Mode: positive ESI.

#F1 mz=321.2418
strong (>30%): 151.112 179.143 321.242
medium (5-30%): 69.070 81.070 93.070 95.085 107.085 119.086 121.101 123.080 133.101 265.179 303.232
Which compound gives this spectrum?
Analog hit: FA 18:3;O | [M+H]+ | delta +26.0157 | +C2H2. So [M+H]+ of C20H32O3. Suggests C2H2 more (two carbons and a double bond). The formula is firmer than the structure. It comes off at 380 s.
Peak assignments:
69.070: C5H9+
81.070: C6H9+
93.070: C7H9+
95.085: C7H11+
107.085: C8H11+
119.086: C9H11+
121.101: C9H13+
123.080: C8H11O+ (C12H22O2 lost)
133.101: C10H13+ (C10H20O3 lost)
151.112: C10H15O+ (C10H18O2 lost)
179.143: C12H19O+ (C8H14O2 lost)
303.232: C20H31O2+ (H2O lost)
321.242: C20H33O3+ precursor

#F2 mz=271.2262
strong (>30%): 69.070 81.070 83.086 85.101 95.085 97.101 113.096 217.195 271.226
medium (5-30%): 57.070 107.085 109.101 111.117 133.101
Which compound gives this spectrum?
C16H31O3+; most likely C16H30O3 as [M+H]+. No structure assigned. It comes off at 381 s.
Peak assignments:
57.070: C4H9+
69.070: C5H9+
81.070: C6H9+ (C10H22O3 lost)
83.086: C6H11+ (C10H20O3 lost)
85.101: C6H13+ (C10H18O3 lost)
95.085: C7H11+ (C9H20O3 lost)
97.101: C7H13+ (C9H18O3 lost)
107.085: C8H11+ (C8H20O3 lost)
109.101: C8H13+ (C8H18O3 lost)
111.117: C8H15+ (C8H16O3 lost)
113.096: C7H13O+ (C9H18O2 lost)
133.101: C10H13+ (C6H18O3 lost)
217.195: C16H25+ (3 H2O lost)
271.226: C16H31O3+ precursor

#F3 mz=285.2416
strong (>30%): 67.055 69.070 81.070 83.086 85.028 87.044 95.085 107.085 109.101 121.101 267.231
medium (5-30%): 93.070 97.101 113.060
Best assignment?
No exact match. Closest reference: FA 18:2;O ([M+H]+ 297.2424), shifted by -12.0000 (-C). Ion C17H33O3+, neutral C17H32O3. The formula is firmer than the structure. It comes off at 381 s.
Peak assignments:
67.055: C5H7+
69.070: C5H9+
81.070: C6H9+
83.086: C6H11+
93.070: C7H9+ (C10H24O3 lost)
95.085: C7H11+ (C10H22O3 lost)
97.101: C7H13+ (C10H20O3 lost)
107.085: C8H11+ (C9H22O3 lost)
109.101: C8H13+ (C9H20O3 lost)
121.101: C9H13+ (C8H20O3 lost)
267.231: C17H31O2+ (H2O lost)

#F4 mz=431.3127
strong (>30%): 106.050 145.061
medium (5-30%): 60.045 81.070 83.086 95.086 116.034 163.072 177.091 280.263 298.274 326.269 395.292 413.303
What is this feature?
C22H43N2O6+; most likely C22H42N2O6 as [M+H]+. No structure assigned. It comes off at 374 s.
Peak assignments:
60.045: C2H6NO+
81.070: C6H9+
83.086: C6H11+
95.086: C7H11+
106.050: C3H8NO3+
116.034: C4H6NO3+
145.061: C5H9N2O3+
163.072: C5H11N2O4+
177.091: C11H13O2+
280.263: C18H34NO+ (C4H9NO5 lost)
298.274: C18H36NO2+ (C4H7NO4 lost)
326.269: C19H36NO3+ (C3H7NO3 lost)
395.292: C22H39N2O4+ (2 H2O lost)
413.303: C22H41N2O5+ (H2O lost)

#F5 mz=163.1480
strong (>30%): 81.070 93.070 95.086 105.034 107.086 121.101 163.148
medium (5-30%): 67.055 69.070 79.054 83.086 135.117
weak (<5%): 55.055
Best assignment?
Ion formula C12H19+; adduct and structure open. It comes off at 371 s.
Peak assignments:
55.055: C4H7+ (C8H12 lost)
67.055: C5H7+ (C7H12 lost)
69.070: C5H9+ (C7H10 lost)
79.054: C6H7+ (C6H12 lost)
81.070: C6H9+ (C6H10 lost)
83.086: C6H11+ (C6H8 lost)
93.070: C7H9+ (C5H10 lost)
95.086: C7H11+ (C5H8 lost)
107.086: C8H11+ (C4H8 lost)
121.101: C9H13+ (C3H6 lost)
135.117: C10H15+ (C2H4 lost)
163.148: C12H19+ precursor

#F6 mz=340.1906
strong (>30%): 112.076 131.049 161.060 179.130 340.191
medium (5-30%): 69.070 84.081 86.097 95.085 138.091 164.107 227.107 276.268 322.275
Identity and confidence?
Ion formula C21H26NO3+; adduct and structure open. It comes off at 378 s.
Peak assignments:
69.070: C5H9+
84.081: C5H10N+
86.097: C5H12N+
95.085: C7H11+
112.076: C6H10NO+
131.049: C9H7O+
138.091: C8H12NO+
161.060: C10H9O2+ (C11H17NO lost)
164.107: C10H14NO+ (C11H12O2 lost)
179.130: C11H17NO+•
227.107: C15H15O2+ (C6H11NO lost)
340.191: C21H26NO3+ precursor

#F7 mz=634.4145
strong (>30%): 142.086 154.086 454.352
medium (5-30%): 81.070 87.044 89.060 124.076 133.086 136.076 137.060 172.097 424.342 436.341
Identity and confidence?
Ion formula C31H57N5NaO7+; adduct and structure open. This ion alone may not settle the call. It comes off at 380 s.
Peak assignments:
81.070: C6H9+
87.044: C4H7O2+
124.076: C7H10NO+
136.076: C8H10NO+
137.060: C8H9O2+
142.086: C7H12NO2+
154.086: C8H12NO2+
172.097: C8H14NO3+

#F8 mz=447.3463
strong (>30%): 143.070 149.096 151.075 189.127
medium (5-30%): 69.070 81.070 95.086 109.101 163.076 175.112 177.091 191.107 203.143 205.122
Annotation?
Ion formula C28H47O4+; adduct and structure open. It comes off at 378 s.
Peak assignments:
69.070: C5H9+
81.070: C6H9+
95.086: C7H11+
109.101: C8H13+
143.070: C7H11O3+
149.096: C10H13O+
151.075: C9H11O2+
163.076: C10H11O2+
175.112: C12H15O+
177.091: C11H13O2+
189.127: C13H17O+
191.107: C12H15O2+
203.143: C14H19O+
205.122: C13H17O2+

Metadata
Species: Homo sapiens
Mass spectrometer: Q Exactive
Material: feces
Dose: 20 mg feces
Method: C18 RP-UHPLC Q Exactive positive
Title: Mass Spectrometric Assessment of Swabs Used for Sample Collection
Tags: Swab, metabolomics, GNPS, feces
